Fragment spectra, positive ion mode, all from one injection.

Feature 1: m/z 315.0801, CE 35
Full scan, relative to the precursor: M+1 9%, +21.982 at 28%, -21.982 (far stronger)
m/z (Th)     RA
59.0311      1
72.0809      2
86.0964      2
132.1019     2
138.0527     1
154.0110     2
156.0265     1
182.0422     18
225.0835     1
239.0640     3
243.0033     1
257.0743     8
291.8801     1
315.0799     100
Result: Peaks explained: 257.0743 C8H14N2NaO6+, 239.0640 C8H12N2NaO5+, 182.0422 C6H9NNaO4+, 154.0110 C4H5NNaO4+, 138.0527 C5H9NNaO2+, 72.0809 C4H10N+. [M+Na]+, C10H16N2O8, O=C(O)CN(CCN(CC(=O)O)CC(=O)O)CC(=O)O, EDTA [level 2]. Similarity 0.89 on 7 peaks. RT = 111 s

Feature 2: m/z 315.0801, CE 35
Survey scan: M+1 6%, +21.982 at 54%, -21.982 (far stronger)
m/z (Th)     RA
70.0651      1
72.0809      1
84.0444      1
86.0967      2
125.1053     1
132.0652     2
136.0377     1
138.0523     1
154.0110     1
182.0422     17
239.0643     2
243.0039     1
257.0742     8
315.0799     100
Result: Assigned ions: 257.0742 C8H14N2NaO6+, 239.0643 C8H12N2NaO5+, 182.0422 C6H9NNaO4+, 154.0110 C4H5NNaO4+, 138.0523 C5H9NNaO2+, 72.0809 C4H10N+. Level 3: C10H16N2O8 | [M+Na]+ | EDTA or isomer | O=C(O)CN(CCN(CC(=O)O)CC(=O)O)CC(=O)O. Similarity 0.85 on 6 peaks. RT = 105 s

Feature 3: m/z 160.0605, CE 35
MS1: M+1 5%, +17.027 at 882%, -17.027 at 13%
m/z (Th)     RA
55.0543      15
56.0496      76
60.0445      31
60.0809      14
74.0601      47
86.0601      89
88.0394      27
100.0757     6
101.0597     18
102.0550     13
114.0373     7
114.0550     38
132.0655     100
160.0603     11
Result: Fragment formulas: 132.0655 C5H10NO3+, 86.0601 C4H8NO+, 56.0496 C3H6N+. The ion is C6H10NO4+. Confidence 0.99. RT = 117 s

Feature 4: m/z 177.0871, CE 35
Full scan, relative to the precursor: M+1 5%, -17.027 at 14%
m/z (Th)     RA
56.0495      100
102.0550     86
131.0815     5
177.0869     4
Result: Fragments: 131.0815 C5H11N2O2+, 102.0550 C4H8NO2+, 56.0495 C3H6N+. C6H13N2O4+; most likely C6H12N2O4 as [M+H]+. No structure assigned. Confidence 0.98. RT = 89 s.
Chance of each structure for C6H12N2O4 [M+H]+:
  Ethylenediaminediacetic acid, O=C(O)CNCCNCC(=O)O (57%)
  2-[2-aminoethyl(carboxymethyl)amino]acetic acid, NCCN(CC(=O)O)CC(=O)O (11%)
  something else (32%)

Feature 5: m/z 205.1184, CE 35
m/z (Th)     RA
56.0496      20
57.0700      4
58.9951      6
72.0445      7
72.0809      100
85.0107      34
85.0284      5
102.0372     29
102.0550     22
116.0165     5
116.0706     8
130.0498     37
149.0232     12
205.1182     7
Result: Assigned ions: 130.0498 C5H8NO3+, 116.0706 C5H10NO2+, 102.0550 C4H8NO2+, 72.0809 C4H10N+, 72.0445 C3H6NO+, 56.0496 C3H6N+. The ion is C8H17N2O4+. Likely class: Carboxylic acids and derivatives. Confidence 0.97. RT = 116 s

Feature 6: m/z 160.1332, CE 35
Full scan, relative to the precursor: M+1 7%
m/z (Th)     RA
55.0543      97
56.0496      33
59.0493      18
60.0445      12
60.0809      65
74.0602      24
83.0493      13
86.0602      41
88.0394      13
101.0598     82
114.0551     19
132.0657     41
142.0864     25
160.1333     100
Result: Peaks explained: 101.0598 C5H9O2+, 86.0602 C4H8NO+, 60.0809 C3H10N+, 55.0543 C4H7+. The ion is C8H18NO2+. Confidence 1.00. RT = 90 s

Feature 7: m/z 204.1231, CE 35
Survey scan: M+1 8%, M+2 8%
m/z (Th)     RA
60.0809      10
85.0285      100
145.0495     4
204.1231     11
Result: Neutral losses: C3H9N (trimethylamine) to 145.0495. Diagnostic: 85.0285 acylcarnitine marker, 60.0809 protonated trimethylamine. Acetylcarnitine, C9H17NO4, [M+H]+, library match (level 2). SMILES [O-]C(=O)CC(C[N+](C)(C)C)OC(C)=O Shorthand CAR 2:0. RT = 97 s

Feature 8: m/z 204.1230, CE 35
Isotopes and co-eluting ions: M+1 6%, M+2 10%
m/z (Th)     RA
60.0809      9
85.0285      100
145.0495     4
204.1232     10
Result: Peaks explained: 145.0495 C6H9O4+, 85.0285 C4H5O2+, 60.0809 C3H10N+. Neutral formula C9H17NO4 ([M+H]+); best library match Acetylcarnitine, SMILES CC(=O)OC(CC(=O)[O-])C[N+](C)(C)C. Lipid shorthand: CAR 2:0. RT = 100 s

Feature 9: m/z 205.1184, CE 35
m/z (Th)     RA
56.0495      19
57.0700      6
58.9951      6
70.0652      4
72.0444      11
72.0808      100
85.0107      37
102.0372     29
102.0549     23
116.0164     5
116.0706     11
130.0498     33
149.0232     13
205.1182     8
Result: Fragments: 130.0498 C5H8NO3+, 102.0549 C4H8NO2+, 72.0808 C4H10N+, 56.0495 C3H6N+. The ion is C8H17N2O4+. Confidence 0.97. RT = 113 s

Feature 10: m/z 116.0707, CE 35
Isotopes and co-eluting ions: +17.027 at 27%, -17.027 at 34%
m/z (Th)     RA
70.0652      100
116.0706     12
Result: The ion is C5H10NO2+. Likely class: Carboxylic acids and derivatives. May be an in-source fragment. Confidence 1.00. RT = 105 s

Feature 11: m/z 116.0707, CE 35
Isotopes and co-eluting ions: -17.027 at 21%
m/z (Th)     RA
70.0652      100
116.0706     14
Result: C5H10NO2+; most likely C5H9NO2 as [M+H]+. No structure assigned. Confidence 0.77. RT = 101 s.
Chance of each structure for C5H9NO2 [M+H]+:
  1-methylazetidine-2-carboxylic acid, CN1CCC1C(=O)O (6%)
  Proline, O=C(O)C1CCCN1 (4%)
  something else (90%)

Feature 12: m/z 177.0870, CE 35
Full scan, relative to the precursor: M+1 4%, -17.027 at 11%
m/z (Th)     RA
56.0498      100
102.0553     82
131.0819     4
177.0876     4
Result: Assigned ions: 131.0819 C5H11N2O2+, 102.0553 C4H8NO2+, 56.0498 C3H6N+. C6H13N2O4+; most likely C6H12N2O4 as [M+H]+. No structure assigned. Likely class: Carboxylic acids and derivatives. Confidence 0.97. RT = 97 s.
Chance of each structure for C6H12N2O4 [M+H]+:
  Ethylenediaminediacetic acid, O=C(O)CNCCNCC(=O)O (57%)
  2-[2-aminoethyl(carboxymethyl)amino]acetic acid, NCCN(CC(=O)O)CC(=O)O (11%)
  something else (32%)

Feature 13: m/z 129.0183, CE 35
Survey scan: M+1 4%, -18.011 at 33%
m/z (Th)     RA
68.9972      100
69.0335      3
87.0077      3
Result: Formula only (level 4): ion C5H5O4+; adduct uncertain. RT = 98 s

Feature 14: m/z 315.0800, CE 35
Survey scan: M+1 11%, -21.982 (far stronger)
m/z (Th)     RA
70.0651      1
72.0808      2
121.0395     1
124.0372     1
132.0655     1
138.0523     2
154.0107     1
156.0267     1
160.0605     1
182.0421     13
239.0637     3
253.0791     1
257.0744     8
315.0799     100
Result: Assigned ions: 257.0744 C8H14N2NaO6+, 239.0637 C8H12N2NaO5+, 182.0421 C6H9NNaO4+, 72.0808 C4H10N+. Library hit: EDTA; C10H16N2O8; [M+Na]+; O=C(O)CN(CCN(CC(=O)O)CC(=O)O)CC(=O)O. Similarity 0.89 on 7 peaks. RT = 87 s

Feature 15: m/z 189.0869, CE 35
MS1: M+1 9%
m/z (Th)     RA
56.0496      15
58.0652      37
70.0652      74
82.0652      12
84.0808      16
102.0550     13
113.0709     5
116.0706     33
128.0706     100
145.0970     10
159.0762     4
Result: Fragments: 128.0706 C6H10NO2+, 70.0652 C4H8N+, 58.0652 C3H8N+. The ion is C7H13N2O4+. Confidence 0.97. RT = 88 s

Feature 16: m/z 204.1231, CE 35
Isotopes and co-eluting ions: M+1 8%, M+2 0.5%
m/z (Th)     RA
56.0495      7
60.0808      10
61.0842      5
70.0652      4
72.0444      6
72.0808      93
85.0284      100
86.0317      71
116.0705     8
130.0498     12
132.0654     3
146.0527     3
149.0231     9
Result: Main product ions: 130.0498 C5H8NO3+, 85.0284 C4H5O2+, 72.0808 C4H10N+, 60.0808 C3H10N+. The ion is C9H18NO4+. Confidence 0.98. RT = 88 s

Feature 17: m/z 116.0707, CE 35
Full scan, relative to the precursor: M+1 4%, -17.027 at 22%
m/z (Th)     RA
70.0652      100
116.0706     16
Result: The ion is C5H10NO2+. Confidence 1.00. RT = 90 s

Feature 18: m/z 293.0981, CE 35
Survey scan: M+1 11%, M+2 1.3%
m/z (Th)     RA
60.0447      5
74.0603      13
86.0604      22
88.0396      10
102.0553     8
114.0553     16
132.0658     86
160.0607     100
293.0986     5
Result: Assigned ions: 160.0607 C6H10NO4+, 132.0658 C5H10NO3+, 114.0553 C5H8NO2+, 86.0604 C4H8NO+. [M+H]+ of EDTA (C10H16N2O8); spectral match. O=C(O)CN(CCN(CC(=O)O)CC(=O)O)CC(=O)O. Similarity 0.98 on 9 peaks. RT = 123 s

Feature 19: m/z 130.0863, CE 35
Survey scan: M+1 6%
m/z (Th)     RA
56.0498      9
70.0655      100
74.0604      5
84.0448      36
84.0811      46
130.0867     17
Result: Main product ions: 84.0811 C5H10N+, 70.0655 C4H8N+. The ion is C6H12NO2+. Confidence 1.00. RT = 90 s.
Chance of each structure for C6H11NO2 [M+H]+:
  O=C(O)CC1CCCN1 (11%)
  something else (89%)

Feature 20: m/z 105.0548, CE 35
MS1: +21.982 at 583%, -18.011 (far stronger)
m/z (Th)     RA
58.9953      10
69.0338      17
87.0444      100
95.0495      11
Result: Main product ions: 87.0444 C4H7O2+, 69.0338 C4H5O+. C4H9O3+; most likely C4H8O3 as [M+H]+. No structure assigned. Confidence 0.99. RT = 118 s.
Chance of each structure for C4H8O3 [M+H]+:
  4-Hydroxybutyric acid, O=C(O)CCCO (13%)
  3-hydroxybutyric acid, CC(O)CC(=O)O (10%)
  2-hydroxybutyric acid, CCC(O)C(=O)O (6%)
  something else (71%)

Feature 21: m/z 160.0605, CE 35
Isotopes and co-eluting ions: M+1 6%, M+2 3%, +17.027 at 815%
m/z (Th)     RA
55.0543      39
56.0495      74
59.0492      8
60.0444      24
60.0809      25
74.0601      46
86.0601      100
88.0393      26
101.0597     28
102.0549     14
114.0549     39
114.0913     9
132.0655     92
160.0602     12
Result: Peaks explained: 132.0655 C5H10NO3+, 86.0601 C4H8NO+, 56.0495 C3H6N+. The ion is C6H10NO4+. Likely class: Carboxylic acids and derivatives. May be an in-source fragment. Confidence 0.99. RT = 99 s

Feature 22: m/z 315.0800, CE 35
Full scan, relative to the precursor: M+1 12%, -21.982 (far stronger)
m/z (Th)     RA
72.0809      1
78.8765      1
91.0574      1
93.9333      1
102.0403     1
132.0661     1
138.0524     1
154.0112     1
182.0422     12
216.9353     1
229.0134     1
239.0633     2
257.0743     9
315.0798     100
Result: Fragments: 257.0743 C8H14N2NaO6+, 239.0633 C8H12N2NaO5+, 182.0422 C6H9NNaO4+, 154.0112 C4H5NNaO4+. C10H16N2O8, seen as [M+Na]+. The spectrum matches EDTA, O=C(O)CN(CCN(CC(=O)O)CC(=O)O)CC(=O)O (MSI level 2). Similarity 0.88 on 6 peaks. RT = 123 s

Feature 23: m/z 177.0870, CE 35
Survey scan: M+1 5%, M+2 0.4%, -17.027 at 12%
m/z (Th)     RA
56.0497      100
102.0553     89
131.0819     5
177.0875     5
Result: Assigned ions: 102.0553 C4H8NO2+, 56.0497 C3H6N+. C6H13N2O4+; most likely C6H12N2O4 as [M+H]+. No structure assigned. Confidence 0.98. RT = 91 s.
Chance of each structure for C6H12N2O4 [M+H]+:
  Ethylenediaminediacetic acid, O=C(O)CNCCNCC(=O)O (57%)
  2-[2-aminoethyl(carboxymethyl)amino]acetic acid, NCCN(CC(=O)O)CC(=O)O (11%)
  something else (32%)

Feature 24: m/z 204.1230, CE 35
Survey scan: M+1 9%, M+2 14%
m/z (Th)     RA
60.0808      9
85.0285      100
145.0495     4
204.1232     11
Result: Fragment formulas: 145.0495 C6H9O4+, 85.0285 C4H5O2+, 60.0808 C3H10N+. C9H17NO4, seen as [M+H]+. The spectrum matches Acetylcarnitine, [O-]C(=O)CC(C[N+](C)(C)C)OC(C)=O (MSI level 2). Lipid shorthand: CAR 2:0. RT = 94 s

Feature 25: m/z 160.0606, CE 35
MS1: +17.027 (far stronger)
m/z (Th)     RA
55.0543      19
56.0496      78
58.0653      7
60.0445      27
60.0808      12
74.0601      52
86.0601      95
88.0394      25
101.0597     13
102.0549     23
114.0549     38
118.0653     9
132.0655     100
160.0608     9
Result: Peaks explained: 132.0655 C5H10NO3+, 86.0601 C4H8NO+, 74.0601 C3H8NO+, 56.0496 C3H6N+. The ion is C6H10NO4+. May be an in-source fragment. Confidence 0.99. RT = 112 s

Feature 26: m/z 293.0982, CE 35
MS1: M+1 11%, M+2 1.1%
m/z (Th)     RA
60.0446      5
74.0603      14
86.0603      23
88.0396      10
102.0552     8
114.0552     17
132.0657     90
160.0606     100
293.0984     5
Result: Assigned ions: 160.0606 C6H10NO4+, 132.0657 C5H10NO3+, 114.0552 C5H8NO2+, 88.0396 C3H6NO2+, 86.0603 C4H8NO+, 74.0603 C3H8NO+. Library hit: EDTA; C10H16N2O8; [M+H]+; O=C(O)CN(CCN(CC(=O)O)CC(=O)O)CC(=O)O. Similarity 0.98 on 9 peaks. RT = 117 s

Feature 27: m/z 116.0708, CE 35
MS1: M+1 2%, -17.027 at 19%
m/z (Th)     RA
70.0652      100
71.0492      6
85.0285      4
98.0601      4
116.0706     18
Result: Main product ions: 98.0601 C5H8NO+, 71.0492 C4H7O+, 70.0652 C4H8N+. C5H10NO2+; most likely C5H9NO2 as [M+H]+. No structure assigned. Confidence 0.82. RT = 124 s.
Chance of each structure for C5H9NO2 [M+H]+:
  4-aminopent-4-enoic acid, C=C(N)CCC(=O)O (12%)
  6-aminooxan-2-one, NC1CCCC(=O)O1 (4%)
  Proline, O=C(O)C1CCCN1 (3%)
  something else (81%)

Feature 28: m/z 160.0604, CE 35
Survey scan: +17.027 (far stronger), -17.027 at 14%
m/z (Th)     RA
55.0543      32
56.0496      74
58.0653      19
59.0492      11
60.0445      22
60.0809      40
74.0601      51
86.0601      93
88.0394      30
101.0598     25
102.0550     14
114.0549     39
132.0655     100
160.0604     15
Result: Fragment formulas: 132.0655 C5H10NO3+, 86.0601 C4H8NO+. The ion is C6H10NO4+. May be an in-source fragment. Confidence 0.99. RT = 102 s

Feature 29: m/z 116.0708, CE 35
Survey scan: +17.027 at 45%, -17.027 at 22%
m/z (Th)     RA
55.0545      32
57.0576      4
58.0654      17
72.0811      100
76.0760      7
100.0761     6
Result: Peaks explained: 72.0811 C4H10N+, 58.0654 C3H8N+, 55.0545 C4H7+. The ion is C5H10NO2+. Confidence 1.00. RT = 107 s

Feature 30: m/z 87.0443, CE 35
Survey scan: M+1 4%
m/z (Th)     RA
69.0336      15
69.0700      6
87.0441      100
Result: The ion is C4H7O2+. Confidence 0.99. RT = 121 s.
Chance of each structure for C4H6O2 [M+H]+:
  Vinyl acetate, C=COC(C)=O (7%)
  Crotonic acid, CC=CC(=O)O (6%)
  something else (87%)

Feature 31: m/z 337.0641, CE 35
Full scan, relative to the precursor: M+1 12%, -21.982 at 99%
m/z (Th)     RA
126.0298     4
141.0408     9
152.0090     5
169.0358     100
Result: The ion is C10H9N8O6+. Confidence 0.96. RT = 109 s

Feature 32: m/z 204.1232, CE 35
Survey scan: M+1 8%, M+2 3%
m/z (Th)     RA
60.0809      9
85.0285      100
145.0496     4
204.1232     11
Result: C9H17NO4, seen as [M+H]+. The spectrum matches Acetylcarnitine, CC(=O)OC(CC(=O)[O-])C[N+](C)(C)C (MSI level 2). Lipid shorthand: CAR 2:0. RT = 91 s

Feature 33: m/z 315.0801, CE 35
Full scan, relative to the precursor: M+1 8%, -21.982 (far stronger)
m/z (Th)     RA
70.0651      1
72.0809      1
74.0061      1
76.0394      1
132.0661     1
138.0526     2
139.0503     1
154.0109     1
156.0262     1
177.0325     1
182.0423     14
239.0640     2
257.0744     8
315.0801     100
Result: Fragments: 257.0744 C8H14N2NaO6+, 239.0640 C8H12N2NaO5+, 182.0423 C6H9NNaO4+. Level 2: EDTA | C10H16N2O8 | [M+Na]+ | O=C(O)CN(CCN(CC(=O)O)CC(=O)O)CC(=O)O. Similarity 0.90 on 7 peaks. RT = 90 s

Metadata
Instrument: Thermo Orbitrap ID-X tribrid
Run type: pooled QC
Run details: chromatography: Reversed phase; Thermo Accucore C18 (100 2.1mm, 2.6um); material: Blood (plasma)
Data set: Metabolomics of COVID patients
Accession: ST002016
